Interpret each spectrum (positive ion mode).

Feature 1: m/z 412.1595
s > 30 %:
285.1123 [C17H17O4+ loss of C2H9NO5]; 303.1223 [C17H19O5+ loss of C2H7NO4]; 313.1064 [C18H17O5+ loss of CH9NO4]; 313.1432; 331.1176 [C18H19O6+ loss of CH7NO3]; 349.1292 [C18H21O7+ loss of CH5NO2]; 359.1127 [C19H19O7+ loss of 2 H2O + NH3]; 359.1497; 377.1233 [C19H21O8+ loss of H2O + NH3]; 377.1613; 394.1502 [C19H24NO8+ loss of H2O]; 395.1312
m 10–30 %:
257.1173 [C16H17O3+ loss of C3H9NO6]; 287.1279 [C17H19O4+ loss of C2H7NO5]
-> Ion formula C19H26NO9+; adduct and structure open. Elutes at 4.1 min.

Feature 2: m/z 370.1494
s > 30 %:
143.0704 [C7H11O3+]; 289.1070 [C16H17O5+ loss of CH7NO3]; 289.1429; 307.1175 [C16H19O6+ loss of CH5NO2]; 317.1019 [C17H17O6+ loss of 2 H2O + NH3]; 317.1386; 335.1121 [C17H19O7+ loss of H2O + NH3]; 335.1490; 352.1410; 353.1237 [C17H21O8+ loss of NH3]; 353.1610; 370.1509 [C17H24NO8+ precursor]
m 10–30 %:
261.1117 [C15H17O4+ loss of C2H7NO4]; 338.1231 [C16H20NO7+ loss of CH4O]
-> Ion formula C17H24NO8+; adduct and structure open. Elutes at 4.1 min.

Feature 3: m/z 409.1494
s > 30 %:
299.1281 [C18H19O4+ loss of C2H6O5]; 327.1227 [C19H19O5+ loss of CH6O4]; 345.1357; 373.1287 [C20H21O7+ loss of 2 H2O]; 377.1316; 391.1406 [C20H23O8+ loss of H2O]; 409.1521 [C20H25O9+ precursor]
m 10–30 %:
212.1193 [C15H16O+•]; 227.1063 [C15H15O2+ loss of C5H10O7]; 241.1225 [C16H17O2+ loss of C4H8O7]; 285.1130 [C17H17O4+ loss of C3H8O5]; 331.1198; 355.1181 [C20H19O6+ loss of 3 H2O]; 363.1490
-> Ion formula C20H25O9+; adduct and structure open. Elutes at 4.1 min.

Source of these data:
Source given for the study: Coral reef
Sample metadata: setting: coral reef, Mo'orea (mesocosm incubation); material: seawater exudate (dissolved organic matter)
Project: IIN - Coral Reef Metabolites Moorea
